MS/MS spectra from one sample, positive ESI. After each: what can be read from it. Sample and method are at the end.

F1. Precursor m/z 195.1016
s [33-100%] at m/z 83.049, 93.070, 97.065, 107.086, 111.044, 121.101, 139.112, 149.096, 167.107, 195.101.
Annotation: Ion formula C11H15O3+; adduct and structure open. (p = 1.00). Eluted at 494 s.
Annotated peaks: 195.101 C11H15O3+ (precursor); 167.107 C10H15O2+; 149.096 C10H13O+; 139.112 C9H15O+; 121.101 C9H13+; 111.044 C6H7O2+; 107.086 C8H11+; 97.065 C6H9O+; 93.070 C7H9+; 83.049 C5H7O+

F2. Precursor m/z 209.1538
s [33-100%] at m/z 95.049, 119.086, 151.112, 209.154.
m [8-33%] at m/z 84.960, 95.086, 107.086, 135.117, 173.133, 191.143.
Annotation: Ion formula C13H21O2+; adduct and structure open. (p = 1.00). Eluted at 502 s.
Annotated peaks: 209.154 C13H21O2+ (precursor); 191.143 C13H19O+; 173.133 C13H17+; 151.112 C10H15O+; 135.117 C10H15+; 119.086 C9H11+; 107.086 C8H11+; 95.086 C7H11+; 95.049 C6H7O+

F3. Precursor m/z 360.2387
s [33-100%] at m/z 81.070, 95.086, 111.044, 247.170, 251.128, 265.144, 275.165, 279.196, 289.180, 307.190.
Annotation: Ion C18H34NO6+, likely [M+NH4]+ of C18H30O6; structure open. (p = 0.93). Eluted at 505 s.
Annotated peaks: 307.190 C18H27O4+; 289.180 C18H25O3+; 279.196 C17H27O3+; 275.165 C17H23O3+; 265.144 C15H21O4+; 247.170 C16H23O2+; 111.044 C6H7O2+; 95.086 C7H11+; 81.070 C6H9+

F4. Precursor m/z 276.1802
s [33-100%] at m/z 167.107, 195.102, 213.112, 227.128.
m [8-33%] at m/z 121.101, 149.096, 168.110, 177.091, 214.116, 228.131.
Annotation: Ion C13H26NO5+, likely [M+NH4]+ of C13H22O5; structure open. (p = 0.98). Eluted at 495 s.
Candidates for C13H22O5 [M+NH4]+, with the chance of each: dimethyl 4-oxoundecanedioate, COC(=O)CCCCCCC(=O)CCC(=O)OC, p=0.43; dimethyl 6-oxoundecanedioate, COC(=O)CCCCC(=O)CCCCC(=O)OC, p=0.09; dimethyl 5-oxoundecanedioate, COC(=O)CCCCCC(=O)CCCC(=O)OC, p=0.06; dimethyl 2-(4-oxobutyl)heptanedioate, COC(=O)CCCCC(CCCC=O)C(=O)OC, p=0.06; not listed, p=0.36
Annotated peaks: 227.128 C12H19O4+; 213.112 C11H17O4+; 195.102 C11H15O3+; 177.091 C11H13O2+; 167.107 C10H15O2+; 149.096 C10H13O+; 121.101 C9H13+

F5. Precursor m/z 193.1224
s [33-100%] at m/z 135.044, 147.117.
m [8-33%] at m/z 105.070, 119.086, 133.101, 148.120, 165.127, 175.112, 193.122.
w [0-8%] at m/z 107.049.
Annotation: Ion formula C12H17O2+; adduct and structure open. (p = 1.00). Eluted at 500 s.
Annotated peaks: 193.122 C12H17O2+ (precursor); 175.112 C12H15O+; 165.127 C11H17O+; 147.117 C11H15+; 135.044 C8H7O2+; 133.101 C10H13+; 119.086 C9H11+; 107.049 C7H7O+; 105.070 C8H9+

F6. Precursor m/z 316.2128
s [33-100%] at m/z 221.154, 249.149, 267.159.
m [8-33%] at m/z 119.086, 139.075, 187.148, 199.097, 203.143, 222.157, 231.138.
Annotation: Ion C16H30NO5+, likely [M+NH4]+ of C16H26O5; structure open. (p = 0.96). Eluted at 496 s.
Annotated peaks: 267.159 C15H23O4+; 249.149 C15H21O3+; 231.138 C15H19O2+; 221.154 C14H21O2+; 203.143 C14H19O+; 199.097 C10H15O4+; 187.148 C14H19+; 139.075 C8H11O2+; 119.086 C9H11+

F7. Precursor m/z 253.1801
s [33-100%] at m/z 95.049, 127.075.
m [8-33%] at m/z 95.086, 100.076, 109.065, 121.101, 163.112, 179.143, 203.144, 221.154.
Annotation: Ion formula C15H25O3+; adduct and structure open. (p = 1.00). Eluted at 530 s.
Annotated peaks: 221.154 C14H21O2+; 203.144 C14H19O+; 179.143 C12H19O+; 163.112 C11H15O+; 127.075 C7H11O2+; 121.101 C9H13+; 109.065 C7H9O+; 95.086 C7H11+; 95.049 C6H7O+

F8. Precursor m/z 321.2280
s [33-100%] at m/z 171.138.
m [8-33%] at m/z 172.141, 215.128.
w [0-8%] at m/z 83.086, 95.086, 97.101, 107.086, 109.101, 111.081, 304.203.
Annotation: Ion C16H33O6+, likely [M+H]+ of C16H32O6; structure open. Likely class: Fatty Acyls. (p = 0.95). Eluted at 526 s.
Candidates for C16H32O6 [M+H]+, with the chance of each: 2-[2-[2-(2-hydroxyethoxy)ethoxy]ethoxy]ethyl octanoate, CCCCCCCC(=O)OCCOCCOCCOCCO, p=0.36; not listed, p=0.64
Annotated peaks: 171.138 C10H19O2+

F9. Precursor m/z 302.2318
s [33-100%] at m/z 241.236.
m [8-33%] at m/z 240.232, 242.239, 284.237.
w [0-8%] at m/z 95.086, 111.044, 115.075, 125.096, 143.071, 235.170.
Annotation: No annotation. Eluted at 518 s.

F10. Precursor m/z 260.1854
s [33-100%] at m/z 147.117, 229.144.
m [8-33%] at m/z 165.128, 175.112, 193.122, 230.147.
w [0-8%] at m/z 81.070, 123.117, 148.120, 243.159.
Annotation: Ion C13H26NO4+, likely [M+NH4]+ of C13H22O4; structure open. (p = 0.98). Eluted at 537 s.
Annotated peaks: 243.159 C13H23O4+; 229.144 C12H21O4+; 193.122 C12H17O2+; 175.112 C12H15O+; 165.128 C11H17O+; 147.117 C11H15+; 123.117 C9H15+; 81.070 C6H9+

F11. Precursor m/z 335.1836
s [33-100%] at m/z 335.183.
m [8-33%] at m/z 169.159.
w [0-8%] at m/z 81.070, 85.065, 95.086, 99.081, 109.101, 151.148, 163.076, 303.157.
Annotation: Ion C17H28NaO5+, likely [M+Na]+ of C17H28O5; structure open. (p = 0.97). Eluted at 516 s.
Annotated peaks: 335.183 C17H28NaO5+ (precursor); 303.157 C16H24NaO4+; 169.159 C11H21O+; 163.076 C10H11O2+; 151.148 C11H19+; 109.101 C8H13+; 99.081 C6H11O+; 95.086 C7H11+; 85.065 C5H9O+; 81.070 C6H9+

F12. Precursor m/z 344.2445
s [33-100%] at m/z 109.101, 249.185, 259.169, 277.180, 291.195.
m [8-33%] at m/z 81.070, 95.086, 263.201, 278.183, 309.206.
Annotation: Ion C18H34NO5+, likely [M+NH4]+ of C18H30O5; structure open. (p = 0.96). Eluted at 527 s.
Annotated peaks: 309.206 C18H29O4+; 291.195 C18H27O3+; 277.180 C17H25O3+; 263.201 C17H27O2+; 259.169 C17H23O2+; 249.185 C16H25O2+; 109.101 C8H13+; 95.086 C7H11+; 81.070 C6H9+

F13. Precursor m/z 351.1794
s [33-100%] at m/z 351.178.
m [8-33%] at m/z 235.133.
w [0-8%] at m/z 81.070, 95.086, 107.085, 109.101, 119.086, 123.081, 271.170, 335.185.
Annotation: Ion formula probably C19H27O6+. (p = 0.81). Eluted at 509 s.
Annotated peaks: 351.178 C19H27O6+ (precursor); 271.170 C18H23O2+; 235.133 C14H19O3+; 123.081 C8H11O+; 119.086 C9H11+; 109.101 C8H13+; 107.085 C8H11+; 95.086 C7H11+; 81.070 C6H9+

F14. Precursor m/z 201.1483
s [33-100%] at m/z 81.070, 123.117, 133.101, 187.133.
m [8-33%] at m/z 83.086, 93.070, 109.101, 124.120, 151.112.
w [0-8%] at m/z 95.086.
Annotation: Ion C11H21O3+, likely [M+H]+ of C11H20O3; structure open. Likely class: Fatty Acyls. (p = 0.98). Eluted at 503 s.
Candidates for C11H20O3 [M+H]+, with the chance of each: Methyl 9-oxodecanoate, COC(=O)CCCCCCCC(C)=O, p=0.43; methyl (2S,4S,6R)-2,4,6-trimethyl-7-oxoheptanoate, COC(=O)C(C)CC(C)CC(C)C=O, p=0.05; not listed, p=0.52
Annotated peaks: 187.133 C10H19O3+; 151.112 C10H15O+; 133.101 C10H13+; 123.117 C9H15+; 109.101 C8H13+; 95.086 C7H11+; 93.070 C7H9+; 83.086 C6H11+; 81.070 C6H9+

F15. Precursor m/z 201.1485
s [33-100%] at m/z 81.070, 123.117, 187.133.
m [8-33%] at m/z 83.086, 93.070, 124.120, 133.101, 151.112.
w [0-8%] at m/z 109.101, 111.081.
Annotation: Ion C11H21O3+, likely [M+H]+ of C11H20O3; structure open. (p = 0.92). Eluted at 509 s.
Annotated peaks: 187.133 C10H19O3+; 151.112 C10H15O+; 133.101 C10H13+; 123.117 C9H15+; 111.081 C7H11O+; 109.101 C8H13+; 93.070 C7H9+; 83.086 C6H11+; 81.070 C6H9+

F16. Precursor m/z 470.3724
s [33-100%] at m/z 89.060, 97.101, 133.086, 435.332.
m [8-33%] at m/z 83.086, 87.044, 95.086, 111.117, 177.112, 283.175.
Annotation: Ion C23H52NO8+, likely [M+NH4]+ of C23H48O8; structure open. (p = 0.96). Eluted at 499 s.
Candidates for C23H48O8 [M+NH4]+, with the chance of each: CCCCCCCCCC(O)COCCOCCOCCOCCOCCOCCO, p=0.26; OCCCCCCCCCCCOCCOCCOCCOCCOCCOCCO (in silico), p=0.09; not listed, p=0.65
Annotated peaks: 435.332 C23H47O7+; 283.175 C12H27O7+; 177.112 C8H17O4+; 133.086 C6H13O3+; 111.117 C8H15+; 97.101 C7H13+; 95.086 C7H11+; 89.060 C4H9O2+; 87.044 C4H7O2+; 83.086 C6H11+

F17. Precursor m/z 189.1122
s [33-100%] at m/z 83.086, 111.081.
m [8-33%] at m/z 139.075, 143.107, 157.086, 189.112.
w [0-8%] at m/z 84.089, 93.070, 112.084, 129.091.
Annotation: Ion formula C9H17O4+; adduct and structure open. (p = 1.00). Eluted at 490 s.
Annotated peaks: 189.112 C9H17O4+ (precursor); 157.086 C8H13O3+; 143.107 C8H15O2+; 139.075 C8H11O2+; 129.091 C7H13O2+; 111.081 C7H11O+; 93.070 C7H9+; 83.086 C6H11+

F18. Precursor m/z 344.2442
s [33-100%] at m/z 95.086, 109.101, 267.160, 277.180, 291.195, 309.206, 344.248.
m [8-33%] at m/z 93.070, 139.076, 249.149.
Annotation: Ion C18H34NO5+, likely [M+NH4]+ of C18H30O5; structure open. (p = 0.96). Eluted at 533 s.
Annotated peaks: 309.206 C18H29O4+; 291.195 C18H27O3+; 277.180 C17H25O3+; 267.160 C15H23O4+; 249.149 C15H21O3+; 139.076 C8H11O2+; 109.101 C8H13+; 95.086 C7H11+; 93.070 C7H9+

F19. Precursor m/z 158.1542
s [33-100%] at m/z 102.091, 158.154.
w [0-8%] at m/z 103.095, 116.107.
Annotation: Ion C9H20NO+, likely [M+H]+ of C9H19NO; structure open. (p = 0.99). Eluted at 486 s.
Candidates for C9H19NO [M+H]+, with the chance of each: N-(2-methylpropyl)pentanamide, CCCCC(=O)NCC(C)C, p=0.06; N,N-dibutylformamide, CCCCN(C=O)CCCC, p=0.03; 3-methyl-N-(2-methylpropyl)butanamide, CC(C)CNC(=O)CC(C)C, p=0.03; not listed, p=0.88
Annotated peaks: 158.154 C9H20NO+ (precursor); 102.091 C5H12NO+

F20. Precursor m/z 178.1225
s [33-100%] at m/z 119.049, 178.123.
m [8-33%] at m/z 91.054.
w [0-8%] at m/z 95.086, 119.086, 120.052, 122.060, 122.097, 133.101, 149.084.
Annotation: Ion formula C11H16NO+; adduct and structure open. (p = 1.00). Eluted at 514 s.
Annotated peaks: 178.123 C11H16NO+ (precursor); 133.101 C10H13+; 122.097 C8H12N+; 122.060 C7H8NO+; 119.086 C9H11+; 119.049 C8H7O+; 95.086 C7H11+; 91.054 C7H7+

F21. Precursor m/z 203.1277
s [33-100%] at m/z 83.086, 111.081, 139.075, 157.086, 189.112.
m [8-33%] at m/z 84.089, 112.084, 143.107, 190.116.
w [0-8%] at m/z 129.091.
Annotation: Ion C10H19O4+, likely [M+H]+ of C10H18O4; structure open. Likely class: Fatty Acyls. (p = 0.98). Eluted at 490 s.
Candidates for C10H18O4 [M+H]+, with the chance of each: 8-ethoxy-8-oxooctanoic acid, CCOC(=O)CCCCCCC(=O)O, p=0.18; Dimethyl suberate, COC(=O)CCCCCCC(=O)OC, p=0.13; Sebacic acid, O=C(O)CCCCCCCCC(=O)O, p=0.09; COC(=O)CCCCCCCC(=O)O, p=0.08; not listed, p=0.52
Annotated peaks: 189.112 C9H17O4+; 157.086 C8H13O3+; 143.107 C8H15O2+; 139.075 C8H11O2+; 129.091 C7H13O2+; 111.081 C7H11O+; 83.086 C6H11+

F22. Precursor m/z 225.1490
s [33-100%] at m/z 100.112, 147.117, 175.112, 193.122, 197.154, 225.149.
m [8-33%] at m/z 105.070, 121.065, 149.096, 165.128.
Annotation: Ion formula C13H21O3+; adduct and structure open. (p = 1.00). Eluted at 503 s.
Candidates for C13H20O3 [M+H]+, with the chance of each: Methyl jasmonate, CCC=CCC1C(=O)CCC1CC(=O)OC, p=0.19; not listed, p=0.81
Annotated peaks: 225.149 C13H21O3+ (precursor); 197.154 C12H21O2+; 193.122 C12H17O2+; 175.112 C12H15O+; 165.128 C11H17O+; 149.096 C10H13O+; 147.117 C11H15+; 121.065 C8H9O+; 105.070 C8H9+

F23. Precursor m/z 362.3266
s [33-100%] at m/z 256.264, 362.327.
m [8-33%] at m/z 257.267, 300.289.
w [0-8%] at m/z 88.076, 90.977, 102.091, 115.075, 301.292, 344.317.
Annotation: Ion C20H44NO4+, likely [M+H]+ of C20H43NO4; structure open. (p = 0.92). Eluted at 523 s.
Candidates for C20H43NO4 [M+H]+, with the chance of each: CCCCCCCCCCCCN(CCO)CCOCCOCCO (in silico), p=0.15; CCCCCCCCCCCCN(CCOCCO)CCOCCO, p=0.06; not listed, p=0.79
Annotated peaks: 362.327 C20H44NO4+ (precursor); 344.317 C20H42NO3+; 300.289 C18H38NO2+; 256.264 C16H34NO+; 115.075 C6H11O2+; 102.091 C5H12NO+; 88.076 C4H10NO+

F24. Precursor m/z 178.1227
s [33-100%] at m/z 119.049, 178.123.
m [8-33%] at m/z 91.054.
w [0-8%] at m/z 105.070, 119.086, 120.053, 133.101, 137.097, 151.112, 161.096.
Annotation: Ion formula C11H16NO+; adduct and structure open. (p = 1.00). Eluted at 503 s.
Annotated peaks: 178.123 C11H16NO+ (precursor); 161.096 C11H13O+; 151.112 C10H15O+; 137.097 C9H13O+; 133.101 C10H13+; 119.086 C9H11+; 119.049 C8H7O+; 105.070 C8H9+; 91.054 C7H7+

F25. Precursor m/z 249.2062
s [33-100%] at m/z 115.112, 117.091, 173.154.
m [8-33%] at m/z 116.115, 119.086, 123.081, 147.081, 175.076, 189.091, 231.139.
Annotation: Ion C13H29O4+, likely [M+H]+ of C13H28O4; structure open. Likely class: Organooxygen compounds. (p = 0.96). Eluted at 495 s.
Annotated peaks: 173.154 C10H21O2+; 123.081 C8H11O+; 119.086 C9H11+; 117.091 C6H13O2+; 115.112 C7H15O+

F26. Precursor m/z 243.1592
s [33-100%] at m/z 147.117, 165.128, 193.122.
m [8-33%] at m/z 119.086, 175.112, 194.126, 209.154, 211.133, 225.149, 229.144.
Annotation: Ion formula C13H23O4+; adduct and structure open. (p = 1.00). Eluted at 503 s.
Annotated peaks: 229.144 C12H21O4+; 225.149 C13H21O3+; 211.133 C12H19O3+; 193.122 C12H17O2+; 175.112 C12H15O+; 165.128 C11H17O+; 147.117 C11H15+; 119.086 C9H11+

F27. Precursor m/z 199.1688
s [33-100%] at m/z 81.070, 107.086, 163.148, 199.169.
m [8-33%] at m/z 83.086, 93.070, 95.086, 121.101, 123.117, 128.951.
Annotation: Ion formula C12H23O2+; adduct and structure open. (p = 0.92). Eluted at 522 s.
Annotated peaks: 199.169 C12H23O2+ (precursor); 163.148 C12H19+; 123.117 C9H15+; 121.101 C9H13+; 107.086 C8H11+; 95.086 C7H11+; 93.070 C7H9+; 83.086 C6H11+; 81.070 C6H9+

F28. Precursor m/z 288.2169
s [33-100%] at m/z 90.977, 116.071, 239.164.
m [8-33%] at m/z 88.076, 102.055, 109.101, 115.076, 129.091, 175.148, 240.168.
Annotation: Ion formula C15H30NO4+; adduct and structure open. (p = 0.96). Eluted at 535 s.
Annotated peaks: 239.164 C14H23O3+; 175.148 C13H19+; 129.091 C7H13O2+; 115.076 C6H11O2+; 109.101 C8H13+

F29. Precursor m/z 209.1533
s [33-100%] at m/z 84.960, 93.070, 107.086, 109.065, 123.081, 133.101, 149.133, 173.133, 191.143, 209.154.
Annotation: Ion formula C13H21O2+; adduct and structure open. (p = 1.00). Eluted at 491 s.
Annotated peaks: 209.154 C13H21O2+ (precursor); 191.143 C13H19O+; 173.133 C13H17+; 149.133 C11H17+; 133.101 C10H13+; 123.081 C8H11O+; 109.065 C7H9O+; 107.086 C8H11+; 93.070 C7H9+

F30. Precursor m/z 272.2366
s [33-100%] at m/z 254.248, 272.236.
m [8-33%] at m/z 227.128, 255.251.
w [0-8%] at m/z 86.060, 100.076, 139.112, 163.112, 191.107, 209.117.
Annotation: Unknown. Eluted at 527 s.

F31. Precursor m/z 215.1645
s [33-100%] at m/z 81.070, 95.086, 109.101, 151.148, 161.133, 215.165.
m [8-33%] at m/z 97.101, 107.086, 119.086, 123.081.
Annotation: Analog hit: Brassylic acid | O=C(O)CCCCCCCCCCCC(=O)O | [M+H-H2O]+ | delta -12.0000 | -C. That gives C12H23O3+. The formula is firmer than the structure. Eluted at 506 s.
Annotated peaks: 215.165 C12H23O3+ (precursor); 161.133 C12H17+; 151.148 C11H19+; 119.086 C9H11+; 109.101 C8H13+; 107.086 C8H11+; 97.101 C7H13+; 95.086 C7H11+; 81.070 C6H9+

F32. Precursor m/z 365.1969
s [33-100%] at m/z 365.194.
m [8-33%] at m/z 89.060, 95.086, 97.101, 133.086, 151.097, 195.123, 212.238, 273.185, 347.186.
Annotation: Ion C20H29O6+, likely [M+H]+ of C20H28O6; structure open. (p = 0.93). Eluted at 485 s.
Annotated peaks: 365.194 C20H29O6+ (precursor); 347.186 C20H27O5+; 273.185 C18H25O2+; 195.123 C8H19O5+; 151.097 C6H15O4+; 133.086 C6H13O3+; 97.101 C7H13+; 95.086 C7H11+; 89.060 C4H9O2+

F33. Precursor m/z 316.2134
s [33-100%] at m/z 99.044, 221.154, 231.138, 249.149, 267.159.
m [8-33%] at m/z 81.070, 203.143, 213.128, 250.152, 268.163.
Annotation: Ion C16H30NO5+, likely [M+NH4]+ of C16H26O5; structure open. (p = 0.96). Eluted at 487 s.
Annotated peaks: 267.159 C15H23O4+; 249.149 C15H21O3+; 231.138 C15H19O2+; 221.154 C14H21O2+; 213.128 C15H17O+; 203.143 C14H19O+; 99.044 C5H7O2+; 81.070 C6H9+

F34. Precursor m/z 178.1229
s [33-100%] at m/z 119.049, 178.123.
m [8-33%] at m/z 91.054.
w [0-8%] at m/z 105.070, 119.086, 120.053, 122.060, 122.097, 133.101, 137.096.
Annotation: Ion formula C11H16NO+; adduct and structure open. (p = 1.00). Eluted at 508 s.
Annotated peaks: 178.123 C11H16NO+ (precursor); 133.101 C10H13+; 122.060 C7H8NO+; 119.086 C9H11+; 119.049 C8H7O+; 91.054 C7H7+

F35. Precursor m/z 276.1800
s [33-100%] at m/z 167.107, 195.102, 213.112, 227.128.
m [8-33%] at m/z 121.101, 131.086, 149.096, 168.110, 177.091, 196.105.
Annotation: Ion C13H26NO5+, likely [M+NH4]+ of C13H22O5; structure open. (p = 0.98). Eluted at 489 s.
Candidates for C13H22O5 [M+NH4]+, with the chance of each: dimethyl 4-oxoundecanedioate, COC(=O)CCCCCCC(=O)CCC(=O)OC, p=0.43; dimethyl 6-oxoundecanedioate, COC(=O)CCCCC(=O)CCCCC(=O)OC, p=0.09; dimethyl 5-oxoundecanedioate, COC(=O)CCCCCC(=O)CCCC(=O)OC, p=0.06; dimethyl 2-(4-oxobutyl)heptanedioate, COC(=O)CCCCC(CCCC=O)C(=O)OC, p=0.06; not listed, p=0.36
Annotated peaks: 227.128 C12H19O4+; 213.112 C11H17O4+; 195.102 C11H15O3+; 177.091 C11H13O2+; 167.107 C10H15O2+; 149.096 C10H13O+; 131.086 C10H11+; 121.101 C9H13+

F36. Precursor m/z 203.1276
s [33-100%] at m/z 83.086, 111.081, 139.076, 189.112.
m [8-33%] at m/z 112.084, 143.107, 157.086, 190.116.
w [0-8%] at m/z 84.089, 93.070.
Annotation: Ion C10H19O4+, likely [M+H]+ of C10H18O4; structure open. Likely class: Fatty Acyls. (p = 0.97). Eluted at 496 s.
Candidates for C10H18O4 [M+H]+, with the chance of each: 8-ethoxy-8-oxooctanoic acid, CCOC(=O)CCCCCCC(=O)O, p=0.18; Dimethyl suberate, COC(=O)CCCCCCC(=O)OC, p=0.13; Sebacic acid, O=C(O)CCCCCCCCC(=O)O, p=0.09; COC(=O)CCCCCCCC(=O)O, p=0.08; not listed, p=0.52
Annotated peaks: 189.112 C9H17O4+; 157.086 C8H13O3+; 143.107 C8H15O2+; 139.076 C8H11O2+; 111.081 C7H11O+; 93.070 C7H9+; 83.086 C6H11+

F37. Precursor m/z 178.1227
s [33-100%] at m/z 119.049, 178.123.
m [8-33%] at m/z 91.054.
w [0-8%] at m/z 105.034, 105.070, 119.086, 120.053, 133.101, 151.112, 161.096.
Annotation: Ion formula C11H16NO+; adduct and structure open. (p = 1.00). Eluted at 485 s.
Annotated peaks: 178.123 C11H16NO+ (precursor); 161.096 C11H13O+; 151.112 C10H15O+; 133.101 C10H13+; 119.086 C9H11+; 119.049 C8H7O+; 105.070 C8H9+; 105.034 C7H5O+; 91.054 C7H7+

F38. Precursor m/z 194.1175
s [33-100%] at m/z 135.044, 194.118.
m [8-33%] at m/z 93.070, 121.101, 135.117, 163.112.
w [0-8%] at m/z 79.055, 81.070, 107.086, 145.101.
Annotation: Ion formula C11H16NO2+; adduct and structure open. (p = 1.00). Eluted at 511 s.
Annotated peaks: 194.118 C11H16NO2+ (precursor); 135.117 C10H15+; 135.044 C8H7O2+; 121.101 C9H13+; 107.086 C8H11+; 93.070 C7H9+; 81.070 C6H9+; 79.055 C6H7+

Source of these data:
Source given for the study: environmental samples
Mass spectrometer: Q Exactive
Study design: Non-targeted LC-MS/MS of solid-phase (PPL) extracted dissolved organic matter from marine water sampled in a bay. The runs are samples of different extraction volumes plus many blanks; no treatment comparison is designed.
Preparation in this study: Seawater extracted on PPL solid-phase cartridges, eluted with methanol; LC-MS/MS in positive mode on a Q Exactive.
Method: positive mode
Material: seawater dissolved organic matter
Extract: PPL solid-phase extraction
Study: Marine DOM Hawaii K-Bay Survey
Repository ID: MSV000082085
